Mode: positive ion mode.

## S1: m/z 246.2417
70.065 8
88.077 21
100.073 7
106.085 18
202.216 4 C12H28NO+ (C2H4O lost)
226.215 9
228.231 34 C14H30NO+ (H2O lost)
229.236 4
244.222 7
246.242 100 C14H32NO2+ (precursor)
ID: The ion is C14H32NO2+. RT 4.3 min.

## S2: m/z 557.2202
155.069 5 C8H11O3+
169.046 3 C6H10NaO4+
173.080 4 C8H13O4+
213.069 5 C17H9+
277.143 3 C16H21O4+
341.118 22 C14H22NaO8+
342.122 3
367.131 7
368.145 3
385.146 27
386.143 5
411.162 9
412.162 4
557.221 100 C24H38NaO13+ (precursor)
ID: Likely formula C24H38O13 ([M+Na]+, ion C24H38NaO13+). Class: Carboxylic acids and derivatives. RT 4.6 min.
Structure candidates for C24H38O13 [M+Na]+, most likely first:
  O=C(O)CCCCC(=O)OCCOC(=O)CCCCC(=O)OCCOC(=O)CCCCC(=O)OCCO (in silico), p=0.17
  something else, p=0.83

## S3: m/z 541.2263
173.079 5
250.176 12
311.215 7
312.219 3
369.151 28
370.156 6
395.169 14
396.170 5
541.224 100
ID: Likely formula C24H38O12 ([M+Na]+, ion C24H38NaO12+). Class: Carboxylic acids and derivatives. RT 4.9 min.
Structure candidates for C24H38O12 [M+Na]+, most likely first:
  O=C(O)CCCCC(=O)OCCOC(=O)CCCCCCC(=O)OCCOC(=O)CCCCC(=O)O (in silico), p=0.15
  something else, p=0.85

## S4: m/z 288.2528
74.061 11 C3H8NO+
88.076 46 C4H10NO+
102.056 4
116.067 2
120.065 8 C4H10NO3+ (C12H24 lost)
242.247 100 C15H32NO+ (CH2O2 lost)
243.251 13
270.241 11 C16H32NO2+ (H2O lost)
286.306 2
288.253 79 C16H34NO3+ (precursor)
ID: Likely formula C16H33NO3 ([M+H]+, ion C16H34NO3+). Class: Carboxylic acids and derivatives. RT 5.3 min.
Structure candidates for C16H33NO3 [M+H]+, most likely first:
  2-[dodecyl(2-hydroxyethyl)amino]acetic acid, CCCCCCCCCCCCN(CCO)CC(=O)O, p=0.12
  something else, p=0.88

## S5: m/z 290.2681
88.076 26 C4H10NO+
118.085 11 C5H12NO2+ (C11H24O lost)
122.081 4 C4H12NO3+ (C12H24 lost)
228.229 2
242.246 100 C15H32NO+ (CH4O2 lost)
243.251 18
244.256 2
272.256 8 C16H34NO2+ (H2O lost)
290.268 48 C16H36NO3+ (precursor)
ID: Likely formula C16H35NO3 ([M+H]+, ion C16H36NO3+). Class: Organonitrogen compounds. RT 5.4 min.
Structure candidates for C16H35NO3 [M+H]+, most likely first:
  N,N-bis(2-hydroxyethyl)dodecan-1-amine oxide, CCCCCCCCCCCC[N+]([O-])(CCO)CCO, p=0.46
  something else, p=0.54

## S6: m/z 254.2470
86.060 11 C4H8NO+ (C12H24 lost)
95.084 3
100.076 35 C5H10NO+ (C11H22 lost)
254.246 100 C16H32NO+ (precursor)
ID: The ion is C16H32NO+. RT 5.4 min.

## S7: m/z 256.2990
71.085 5 C5H11+ (C12H27N lost)
95.085 3
144.174 32 C9H22N+ (C8H16 lost)
145.175 3
256.299 100 C17H38N+ (precursor)
ID: The ion is C17H38N+. Class: Organonitrogen compounds. RT 5.7 min.

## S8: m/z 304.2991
91.054 100 C7H7+
92.057 8
212.236 69 C14H30N+ (C7H8 lost)
213.240 22
302.279 4
304.299 75 C21H38N+ (precursor)
ID: [M]+ of C21H38N: Benzododecinium, CCCCCCCCCCCC[N+](C)(C)Cc1ccccc1, or an isomer much like it. Class: Benzene and substituted derivatives. RT 6.5 min.
Structure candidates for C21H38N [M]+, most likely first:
  Benzododecinium, CCCCCCCCCCCC[N+](C)(C)Cc1ccccc1, p=0.96
  something else, p=0.04

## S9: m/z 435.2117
115.074 32 C6H11O2+
116.079 6
146.981 48 C2H5NaO4P+
174.998 4
203.041 5
221.053 33 C6H15NaO5P+
321.143 100
322.146 12
369.143 6
387.158 5
405.158 8
433.288 7
435.211 4 C18H37NaO8P+ (precursor)
ID: Likely formula C18H37O8P ([M+Na]+, ion C18H37NaO8P+). Class: Organic phosphoric acids and derivatives. RT 6.5 min.
Structure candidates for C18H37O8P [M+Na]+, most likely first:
  bis(2-butoxyethyl) 2-(4-oxobutoxy)ethyl phosphate, CCCCOCCOP(=O)(OCCOCCCC)OCCOCCCC=O, p=0.11
  CCCCOCCOP(=O)(OCCOCCCC)OCCOC(=O)CCC (in silico), p=0.08
  CCCCOCCOP(=O)(OCCOCCCC)OCCOC(=O)C(C)C (in silico), p=0.03
  something else, p=0.78

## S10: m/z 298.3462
95.086 1
102.128 5 C6H16N+ (C14H28 lost)
184.207 3
186.221 62 C12H28N+ (C8H16 lost)
187.223 8
298.345 100 C20H44N+ (precursor)
ID: The ion is C20H44N+. Class: Organonitrogen compounds. RT 6.6 min.

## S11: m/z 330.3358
70.067 2
88.076 6
95.017 1
102.091 3
106.086 6
109.100 1 C8H13+
121.012 1
137.009 1
153.003 1
286.309 3 C18H40NO+ (C2H4O lost)
312.327 16 C20H42NO+ (H2O lost)
313.332 2
330.336 100 C20H44NO2+ (precursor)
ID: The ion is C20H44NO2+. Class: Fatty Acyls. RT 6.6 min.

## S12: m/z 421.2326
120.966 2
141.087 4 C6H14NaO2+
146.981 53 C2H5NaO4P+
203.044 12 C6H13NaO4P+
221.054 31 C6H15NaO5P+
222.057 2
321.143 70 C12H27NaO6P+ (C6H12O lost)
322.145 11
421.232 100 C18H39NaO7P+ (precursor)
ID: The ion is C18H39NaO7P+. Class: Organic phosphoric acids and derivatives. RT 6.8 min.

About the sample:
Instrument: maXis
Method: C18 UHPLC maXis positive
Run type: blank
Title: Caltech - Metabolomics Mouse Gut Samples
Tags: mouse, fecal, cecum
